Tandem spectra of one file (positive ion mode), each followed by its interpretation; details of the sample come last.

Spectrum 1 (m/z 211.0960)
DOMINANT, >30% | 105.033 [C7H5O+] 149.059 [C9H9O2+ (C2H6O2 lost)]
INTERMEDIATE, 5-30% | 86.096 95.049 [C6H7O+] 99.044 [C5H7O2+] 107.085 [C8H11+] 151.111 183.149 193.122
MINOR, <5% | 105.070 [C8H9+]
Annotation: Likely formula C11H14O4 ([M+H]+, ion C11H15O4+). Class: Benzene and substituted derivatives. (p = 0.96). Observed at 164 s.
Candidates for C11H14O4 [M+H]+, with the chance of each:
- 2-(2-Hydroxyethoxy)ethyl benzoate, O=C(OCCOCCO)c1ccccc1: 26%
- something else: 74%

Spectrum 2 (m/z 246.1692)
DOMINANT, >30% | 97.101 [C7H13+] 140.107 [C8H14NO+] 184.133 [C10H18NO2+ (C2H6O2 lost)]
INTERMEDIATE, 5-30% | 81.070 [C6H9+] 98.096 [C6H12N+] 114.127 [C7H16N+] 123.116 [C9H15+] 140.143 [C9H18N+] 158.154 [C9H20NO+ (C3H4O3 lost)] 202.143 [C10H20NO3+ (C2H4O lost)]
Annotation: Composition C12H24NO4+; not identified further. Class: Carboxylic acids and derivatives. (p = 1.00). Observed at 165 s.

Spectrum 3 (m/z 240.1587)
DOMINANT, >30% | 111.080 [C7H11O+] 139.075 [C8H11O2+] 195.137 [C12H19O2+ (CH3NO lost)]
INTERMEDIATE, 5-30% | 151.148 [C11H19+ (C2H3NO3 lost)] 212.164 [C12H22NO2+ (CO lost)] 240.160 [C13H22NO3+ (precursor)]
MINOR, <5% | 95.085 185.071 213.066 223.132 [C13H19O3+ (NH3 lost)]
Annotation: Composition C13H22NO3+; not identified further. (p = 0.99). Observed at 166 s.

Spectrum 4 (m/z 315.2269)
DOMINANT, >30% | 113.059 [C6H9O2+] 315.227 [C16H31N2O4+ (precursor)]
INTERMEDIATE, 5-30% | 185.164 [C10H21N2O+]
MINOR, <5% | 131.070 [C6H11O3+] 142.159 [C9H20N+] 212.164 229.190
Annotation: Likely formula C16H30N2O4 ([M+H]+, ion C16H31N2O4+). (p = 0.95). Observed at 167 s.

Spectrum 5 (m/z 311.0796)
DOMINANT, >30% | 156.011 [C6H6NO2S+ from *S(=O)(=O)c1ccc(N)cc1] 156.076 [C6H10N3O2+ from *Nc1cc(OC)nc(OC)n1] 311.080 [C12H15N4O4S+ (precursor)]
INTERMEDIATE, 5-30% | 108.044 [C6H6NO+] 218.023 [C6H8N3O4S+ from *S(=O)(=O)Nc1cc(OC)nc(OC)n1] 245.103 [C12H13N4O2+ (H2O2S lost)]
MINOR, <5% | 92.049 [C6H6N+ from *c1ccc(N)cc1] 155.069 173.058 230.079
Annotation: [M+H]+, C12H14N4O4S, COc1cc(NS(=O)(=O)c2ccc(N)cc2)nc(OC)n1, Sulfadimethoxine [level 2]. Compound class: Benzene and substituted derivatives. Observed at 173 s.

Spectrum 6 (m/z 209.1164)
DOMINANT, >30% | 135.080 [C9H11O+ (C3H6O2 lost)]
INTERMEDIATE, 5-30% | 107.049 [C7H7O+] 209.117 [C12H17O3+ (precursor)]
MINOR, <5% | 95.049 99.044 163.111
Annotation: Composition C12H17O3+; not identified further. (p = 0.99). Observed at 176 s.

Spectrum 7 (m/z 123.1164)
DOMINANT, >30% | 79.018 81.070 [C6H9+ (C3H6 lost)] 123.117 [C9H15+ (precursor)]
INTERMEDIATE, 5-30% | 79.054 [C6H7+ (C3H8 lost)] 88.023 95.049 95.085 [C7H11+ (C2H4 lost)]
Annotation: Composition C9H15+; not identified further. (p = 1.00). Observed at 177 s.

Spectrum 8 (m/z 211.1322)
DOMINANT, >30% | 95.049 [C6H7O+] 165.127 [C11H17O+ (CH2O2 lost)]
INTERMEDIATE, 5-30% | 107.085 [C8H11+] 109.065 [C7H9O+] 121.101 [C9H13+ (C3H6O3 lost)] 123.117 [C9H15+ (C3H4O3 lost)] 211.131 [C12H19O3+ (precursor)]
MINOR, <5% | 95.085 123.080 147.117
Annotation: Likely formula C12H18O3 ([M+H]+, ion C12H19O3+). (p = 0.97). Observed at 180 s.
Candidates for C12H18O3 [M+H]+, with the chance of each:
- 2-(5-hexylfuran-2-yl)acetic acid, CCCCCCc1ccc(CC(=O)O)o1: 16%
- 2-(5-pentylfuran-2-yl)propanoic acid, CCCCCc1ccc(C(C)C(=O)O)o1: 3%
- something else: 81%

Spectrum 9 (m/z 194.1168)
DOMINANT, >30% | 106.065 [C7H8N+ (C4H8O2 lost)] 194.117 [C11H16NO2+ (precursor)]
INTERMEDIATE, 5-30% | 135.044 [C8H7O2+ (C3H9N lost)]
MINOR, <5% | 89.060
Annotation: Likely formula C11H15NO2 ([M+H]+, ion C11H16NO2+). (p = 1.00). Observed at 182 s.
Candidates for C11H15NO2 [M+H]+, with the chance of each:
- ethyl 3-anilinopropanoate, CCOC(=O)CCNc1ccccc1: 10%
- ethyl 3-(4-aminophenyl)propanoate, CCOC(=O)CCc1ccc(N)cc1: 3%
- something else: 87%

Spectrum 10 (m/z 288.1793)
DOMINANT, >30% | 123.116 [C9H15+] 151.111 [C10H15O+] 225.148 [C13H21O3+ (CH5NO2 lost)] 253.143 [C14H21O4+ (H2O + NH3 lost)] 271.153 [C14H23O5+ (NH3 lost)]
INTERMEDIATE, 5-30% | 109.101 [C8H13+] 131.034 [C5H7O4+] 169.122 [C10H17O2+]
MINOR, <5% | 133.101 [C10H13+] 157.049 [C7H9O4+]
Annotation: Likely formula C14H22O5 ([M+NH4]+, ion C14H26NO5+). (p = 0.99). Observed at 185 s.

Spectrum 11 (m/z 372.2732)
DOMINANT, >30% | 88.076 [C4H10NO+] 123.117 [C9H15+] 170.154 [C10H20NO+] 372.275 [C20H38NO5+ (precursor)]
INTERMEDIATE, 5-30% | 81.070 [C6H9+] 86.096 [C5H12N+] 114.091 [C6H12NO+] 161.092
MINOR, <5% | 113.060 [C6H9O2+] 184.133 [C10H18NO2+]
Annotation: Likely formula C20H37NO5 ([M+H]+, ion C20H38NO5+). Class: Fatty Acyls. (p = 0.95). Observed at 187 s.

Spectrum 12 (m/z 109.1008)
DOMINANT, >30% | 81.070 [C6H9+ (C2H4 lost)] 109.101 [C8H13+ (precursor)]
INTERMEDIATE, 5-30% | 79.054 [C6H7+ (C2H6 lost)] 86.006
MINOR, <5% | 85.966 107.085
Annotation: Composition C8H13+; not identified further. (p = 1.00). Observed at 187 s.
Candidates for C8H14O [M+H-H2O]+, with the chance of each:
- bicyclo[4.2.0]octan-1-ol, OC12CCCCC1CC2: 7%
- 1-prop-1-enylcyclopentan-1-ol, CC=CC1(O)CCCC1: 3%
- something else: 90%

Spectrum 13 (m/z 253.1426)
DOMINANT, >30% | 109.101 [C8H13+] 253.143 [C14H21O4+ (precursor)]
INTERMEDIATE, 5-30% | 81.070 [C6H9+] 83.085 [C6H11+] 95.085 [C7H11+] 123.117 [C9H15+] 133.101 [C10H13+] 151.111 [C10H15O+] 157.049 [C7H9O4+ (C7H12 lost)] 171.064 [C8H11O4+ (C6H10 lost)]
Annotation: Composition C14H21O4+; not identified further. (p = 0.99) May be an in-source fragment of scan 10. Observed at 188 s.

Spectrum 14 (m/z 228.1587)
DOMINANT, >30% | 95.049 [C6H7O+] 165.127 [C11H17O+ (CH5NO2 lost)] 211.132 [C12H19O3+ (NH3 lost)]
INTERMEDIATE, 5-30% | 97.101 [C7H13+] 109.064 [C7H9O+] 123.116 [C9H15+] 140.143 184.133 [C10H18NO2+ (C2H4O lost)] 200.107 228.158 [C12H22NO3+ (precursor)]
Annotation: Composition C12H22NO3+; not identified further. (p = 1.00). Observed at 192 s.

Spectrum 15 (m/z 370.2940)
DOMINANT, >30% | 113.059 [C6H9O2+] 370.295 [C21H40NO4+ (precursor)]
INTERMEDIATE, 5-30% | 81.070 [C6H9+] 123.117 [C9H15+]
MINOR, <5% | 86.096 95.085 [C7H11+] 98.096 [C6H12N+] 109.101 201.112
Annotation: Composition C21H40NO4+; not identified further. (p = 0.96). Observed at 195 s.

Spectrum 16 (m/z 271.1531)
DOMINANT, >30% | 109.101 [C8H13+] 123.116 [C9H15+] 151.111 [C10H15O+] 225.148 [C13H21O3+ (CH2O2 lost)] 253.143 [C14H21O4+ (H2O lost)] 271.153 [C14H23O5+ (precursor)]
INTERMEDIATE, 5-30% | 81.070 [C6H9+] 109.065 [C7H9O+] 131.034 [C5H7O4+] 169.122 [C10H17O2+]
Annotation: Composition C14H23O5+; not identified further. (p = 0.99). Observed at 197 s.

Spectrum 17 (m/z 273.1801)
DOMINANT, >30% | 168.138 [C10H18NO+] 273.180 [C13H25N2O4+ (precursor)]
INTERMEDIATE, 5-30% | 83.085 [C6H11+] 98.096 [C6H12N+] 112.075 [C6H10NO+] 126.091 [C7H12NO+] 127.075 [C7H11O2+] 185.164 [C10H21N2O+ (C3H4O3 lost)] 229.190 [C12H25N2O2+ (CO2 lost)] 255.170 [C13H23N2O3+ (H2O lost)]
Annotation: Composition C13H25N2O4+; not identified further. (p = 1.00). Observed at 198 s.

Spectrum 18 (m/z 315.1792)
DOMINANT, >30% | 123.117 [C9H15+] 267.158 [C15H23O4+ (CH4O2 lost)] 297.169 [C16H25O5+ (H2O lost)]
INTERMEDIATE, 5-30% | 81.070 [C6H9+] 109.101 [C8H13+] 129.054 [C6H9O3+] 151.111 [C10H15O+] 212.200 225.148 [C13H21O3+ (C3H6O3 lost)]
MINOR, <5% | 147.065 [C6H11O4+]
Annotation: Composition C16H27O6+; not identified further. (p = 0.93). Observed at 200 s.

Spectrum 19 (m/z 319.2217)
DOMINANT, >30% | 168.138 [C10H18NO+] 257.185 [C13H25N2O3+ (C2H6O2 lost)]
INTERMEDIATE, 5-30% | 98.096 [C6H12N+] 102.055 [C4H8NO2+] 112.076 [C6H10NO+] 126.091 [C7H12NO+] 185.165 [C10H21N2O+] 211.144 229.154 [C11H21N2O3+ (C4H10O2 lost)] 273.180 [C13H25N2O4+ (C2H6O lost)]
Annotation: Likely formula C15H30N2O5 ([M+H]+, ion C15H31N2O5+). (p = 0.95). Observed at 201 s.

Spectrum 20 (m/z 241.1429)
DOMINANT, >30% | 111.080 [C7H11O+] 139.075 [C8H11O2+] 195.138 [C12H19O2+ (CH2O2 lost)]
INTERMEDIATE, 5-30% | 83.086 [C6H11+] 93.070 [C7H9+] 95.085 [C7H11+] 109.101 [C8H13+] 149.132 [C11H17+ (C2H4O4 lost)] 151.148 [C11H19+ (C2H2O4 lost)] 241.142 [C13H21O4+ (precursor)]
Annotation: Likely formula C13H20O4 ([M+H]+, ion C13H21O4+). (p = 0.86). Observed at 203 s.
Candidates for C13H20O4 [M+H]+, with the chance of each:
- CC(C)CC(=O)C1=C(O)C(CC(C)C)OC1=O: 11%
- something else: 89%

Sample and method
Sample origin: Homo sapiens
Instrument: Q Exactive
Run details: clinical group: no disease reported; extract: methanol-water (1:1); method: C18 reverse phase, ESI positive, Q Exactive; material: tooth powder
Dataset: phase2 1000 teeth
Repository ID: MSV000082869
